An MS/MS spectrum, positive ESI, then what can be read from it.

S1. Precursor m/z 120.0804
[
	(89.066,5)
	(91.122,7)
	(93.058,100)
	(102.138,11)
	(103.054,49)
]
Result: Composition C8H10N+; not identified further. Estimated probability 0.91. Retention 8.3 min.
Fragment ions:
  103.054 C8H7+ (loss of NH3)

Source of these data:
Instrument: LTQ Orbitrap Velos (Thermo Scientific)
Preparation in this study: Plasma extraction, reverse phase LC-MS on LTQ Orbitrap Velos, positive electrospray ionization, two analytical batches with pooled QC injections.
Run type: pooled QC
Study: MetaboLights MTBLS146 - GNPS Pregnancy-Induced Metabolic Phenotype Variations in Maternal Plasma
